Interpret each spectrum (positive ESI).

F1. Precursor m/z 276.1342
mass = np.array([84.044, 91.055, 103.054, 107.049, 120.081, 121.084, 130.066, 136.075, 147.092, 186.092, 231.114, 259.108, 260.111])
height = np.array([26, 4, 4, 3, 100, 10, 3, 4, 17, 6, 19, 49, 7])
annotation = ["C4H6NO+", "", "", "", "C8H10N+", "", "", "", "C9H11N2+", "C12H12NO+", "C13H15N2O2+", "C14H15N2O3+", ""]
Annotation: The ion is C14H18N3O3+. Class: Carboxylic acids and derivatives. Confidence 1.00. tR 1.5 min.
Structure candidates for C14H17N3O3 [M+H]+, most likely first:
Cyclo(S-Phe-S-Gln), NC(=O)CCC1NC(=O)C(Cc2ccccc2)NC1=O: 0.30
not listed: 0.70

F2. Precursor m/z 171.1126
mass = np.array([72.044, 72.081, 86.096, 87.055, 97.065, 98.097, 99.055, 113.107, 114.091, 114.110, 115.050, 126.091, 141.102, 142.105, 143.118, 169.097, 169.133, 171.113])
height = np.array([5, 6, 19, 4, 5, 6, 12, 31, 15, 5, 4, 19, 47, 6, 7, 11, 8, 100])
annotation = ["C3H6NO+", "C4H10N+", "C5H12N+", "C3H7N2O+", "C6H9O+", "C6H12N+", "C4H7N2O+", "C6H13N2+", "C6H12NO+", "", "C4H7N2O2+", "C7H12NO+", "C7H13N2O+", "", "C7H15N2O+", "", "", "precursor"]
Annotation: Likely formula C8H14N2O2 ([M+H]+, ion C8H15N2O2+). Confidence 0.96. tR 1.3 min.
Structure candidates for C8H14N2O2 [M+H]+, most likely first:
3-(2-methylpropyl)piperazine-2,5-dione, CC(C)CC1NC(=O)CNC1=O: 0.30
CCC(C)C1NC(=O)CNC1=O: 0.09
5,5-diethyl-1,3-diazinane-4,6-dione, CCC1(CC)C(=O)NCNC1=O: 0.07
2-methyl-5-propan-2-yl-2,5-dihydropyrazine-3,6-diol, CC1N=C(O)C(C(C)C)N=C1O: 0.04
1-methyl-6-propan-2-ylpiperazine-2,5-dione, CC(C)C1C(=O)NCC(=O)N1C: 0.03
not listed: 0.47

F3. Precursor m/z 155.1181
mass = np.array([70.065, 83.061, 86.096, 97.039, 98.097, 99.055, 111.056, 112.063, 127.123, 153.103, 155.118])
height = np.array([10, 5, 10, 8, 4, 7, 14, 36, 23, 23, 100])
annotation = ["C4H8N+", "C4H7N2+", "C5H12N+", "C4H5N2O+", "C6H12N+", "C4H7N2O+", "C5H7N2O+", "", "C7H15N2+", "", "precursor"]
Annotation: Likely formula C8H14N2O ([M+H]+, ion C8H15N2O+). Confidence 0.97. tR 3.5 min.
Structure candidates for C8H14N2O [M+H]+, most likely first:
2-butyl-1-methylimidazol-4-ol, CCCCc1nc(O)cn1C: 0.35
1-methyl-2-(2-methylpropyl)imidazol-4-ol, CC(C)Cc1nc(O)cn1C: 0.13
5-butyl-2-methyl-1H-imidazol-4-ol, CCCCc1[nH]c(C)nc1O: 0.05
not listed: 0.47

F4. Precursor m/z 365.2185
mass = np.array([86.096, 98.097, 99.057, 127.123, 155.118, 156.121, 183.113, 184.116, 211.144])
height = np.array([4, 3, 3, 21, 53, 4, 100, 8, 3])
annotation = ["", "", "", "C7H15N2+", "C8H15N2O+", "", "C9H15N2O2+", "", ""]
Annotation: The ion is C18H29N4O4+. Class: Carboxylic acids and derivatives. Confidence 0.96. tR 3.5 min.

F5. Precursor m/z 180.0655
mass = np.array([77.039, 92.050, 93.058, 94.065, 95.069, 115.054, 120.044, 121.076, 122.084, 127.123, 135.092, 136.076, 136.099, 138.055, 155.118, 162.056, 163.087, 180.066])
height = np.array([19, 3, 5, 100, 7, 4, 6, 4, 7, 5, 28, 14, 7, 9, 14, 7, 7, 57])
annotation = ["C6H5+ phenyl", "", "", "C6H8N+", "", "", "C7H6NO+", "", "", "", "", "C8H10NO+", "", "C7H8NO2+", "", "C9H8NO2+", "", "precursor"]
Annotation: Best structure, with high confidence: 4-Acetamidobenzoic acid, CC(=O)Nc1ccc(C(=O)O)cc1 (C9H9NO3, [M+H]+). Class: Benzene and substituted derivatives. Confidence 0.96. tR 3.1 min.
Structure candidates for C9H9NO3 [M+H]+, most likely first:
4-Acetamidobenzoic acid, CC(=O)Nc1ccc(C(=O)O)cc1: 0.96
not listed: 0.04

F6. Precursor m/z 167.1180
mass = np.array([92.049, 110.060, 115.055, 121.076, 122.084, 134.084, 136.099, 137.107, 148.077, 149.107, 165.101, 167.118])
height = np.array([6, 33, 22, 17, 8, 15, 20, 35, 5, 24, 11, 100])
annotation = ["C6H6N+", "C6H8NO+", "", "C7H9N2+", "C7H10N2+•", "C8H10N2+•", "C8H12N2+•", "C8H13N2+", "", "C9H13N2+", "", "precursor"]
Annotation: Likely formula C9H14N2O ([M+H]+, ion C9H15N2O+). Confidence 0.81. tR 3.4 min.
Structure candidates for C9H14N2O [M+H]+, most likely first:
Cc1cnc(C)c(C(C)CO)n1 (in silico): 0.07
CCc1ncc(C)nc1CCO (in silico): 0.03
CCc1ncc(CCO)nc1C (in silico): 0.03
not listed: 0.87

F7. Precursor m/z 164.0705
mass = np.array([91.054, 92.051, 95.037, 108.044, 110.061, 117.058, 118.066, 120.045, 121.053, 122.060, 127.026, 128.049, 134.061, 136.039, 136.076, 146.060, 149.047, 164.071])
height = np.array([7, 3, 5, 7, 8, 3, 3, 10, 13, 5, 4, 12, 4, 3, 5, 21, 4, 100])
annotation = ["C7H7+", "", "C5H5NO+•", "C6H6NO+", "C6H8NO+", "C8H7N+•", "C8H8N+", "C7H6NO+", "C7H7NO+•", "C7H8NO+", "", "C9H6N+", "", "C7H6NO2+", "C8H10NO+", "C9H8NO+", "C8H7NO2+•", "precursor"]
Annotation: Likely formula C9H9NO2 ([M+H]+, ion C9H10NO2+). Confidence 0.91. tR 3.1 min.
Structure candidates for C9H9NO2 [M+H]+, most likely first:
3,4-dihydro-2H-quinolizine-1,6-dione, O=C1CCCn2c1cccc2=O: 0.18
3-hydroxy-5-methyl-5,6-dihydrocyclopenta[b]pyridin-7-one, CC1CC(=O)c2ncc(O)cc21: 0.14
not listed: 0.68

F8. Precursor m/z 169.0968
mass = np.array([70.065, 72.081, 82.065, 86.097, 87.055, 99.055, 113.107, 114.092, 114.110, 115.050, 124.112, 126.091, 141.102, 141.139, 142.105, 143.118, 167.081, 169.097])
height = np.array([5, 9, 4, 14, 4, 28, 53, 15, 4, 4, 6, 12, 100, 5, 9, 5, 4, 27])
annotation = ["C4H8N+", "C4H10N+", "C5H8N+", "C5H12N+", "", "C4H7N2O+", "C6H13N2+", "C6H12NO+", "", "", "", "C7H12NO+", "C7H13N2O+", "", "", "", "", "precursor"]
Annotation: The ion is C8H13N2O2+. Confidence 1.00. tR 1.3 min.
Structure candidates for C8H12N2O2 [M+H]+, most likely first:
Cyclo-(dehydroAla-l-Val), C=C1NC(=O)C(C(C)C)NC1=O: 0.35
3-(2-methylpropylidene)piperazine-2,5-dione, CC(C)C=C1NC(=O)CNC1=O: 0.05
Cyclo(-Ala-Pro), CC1N=C(O)C2CCCN2C1=O: 0.03
not listed: 0.57

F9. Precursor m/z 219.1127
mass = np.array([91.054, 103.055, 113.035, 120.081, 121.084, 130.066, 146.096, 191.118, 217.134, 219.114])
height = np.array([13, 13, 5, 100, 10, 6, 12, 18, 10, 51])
annotation = ["C7H7+", "C8H7+", "C4H5N2O2+", "C8H10N+", "", "C9H8N+", "C10H12N+", "C11H15N2O+", "", "precursor"]
Annotation: Likely formula C12H14N2O2 ([M+H]+, ion C12H15N2O2+). Class: Carboxylic acids and derivatives. Confidence 0.98. tR 3.4 min.
Structure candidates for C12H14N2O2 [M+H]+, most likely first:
Cyclo(L-Phe-Ala), CC1NC(=O)C(Cc2ccccc2)NC1=O: 0.45
not listed: 0.55

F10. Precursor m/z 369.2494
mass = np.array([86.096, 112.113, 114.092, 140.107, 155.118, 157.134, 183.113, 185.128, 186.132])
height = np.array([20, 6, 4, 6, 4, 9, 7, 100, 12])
annotation = ["C5H12N+", "C7H14N+", "", "C8H14NO+", "", "C8H17N2O+", "C9H15N2O2+", "C9H17N2O2+", ""]
Annotation: The ion is C18H33N4O4+. Class: Carboxylic acids and derivatives. Confidence 0.99. tR 2.6 min.

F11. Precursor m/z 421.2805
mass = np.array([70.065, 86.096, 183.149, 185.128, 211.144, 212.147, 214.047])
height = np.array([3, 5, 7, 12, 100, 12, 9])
annotation = ["", "C5H12N+", "C10H19N2O+", "C9H17N2O2+", "C11H19N2O2+", "", ""]
Annotation: The ion is C22H37N4O4+. Class: Carboxylic acids and derivatives. Confidence 1.00. tR 2.6 min.

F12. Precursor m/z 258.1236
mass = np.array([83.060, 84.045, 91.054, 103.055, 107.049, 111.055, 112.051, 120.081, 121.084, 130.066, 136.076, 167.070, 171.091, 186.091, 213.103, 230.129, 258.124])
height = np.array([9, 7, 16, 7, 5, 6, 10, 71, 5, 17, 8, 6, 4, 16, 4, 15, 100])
annotation = ["C4H7N2+", "", "C7H7+", "", "C7H7O+", "C5H7N2O+", "C4H6N3O+", "C8H10N+", "", "C9H8N+", "C8H10NO+", "", "C11H11N2+", "C12H12NO+", "C13H13N2O+", "C13H16N3O+", "precursor"]
Annotation: Likely formula C14H15N3O2 ([M+H]+, ion C14H16N3O2+). Class: Carboxylic acids and derivatives. Confidence 0.85. tR 3.0 min.
Structure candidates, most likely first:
3-[(2R,5R)-5-benzyl-3,6-dioxopiperazin-2-yl]propanenitrile, N#CCCC1NC(=O)C(Cc2ccccc2)NC1=O as [M+H]+: 0.15
Cyclo(S-Phe-S-Gln), NC(=O)CCC1NC(=O)C(Cc2ccccc2)NC1=O as [M+H-H2O]+: 0.06
not listed: 0.79

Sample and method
Source: Burkholderia
Acquired on: impact
Medium: LB
Extract: ethyl acetate
Time: 48 h
Title: Burkholderia trimethoprim LB
Repository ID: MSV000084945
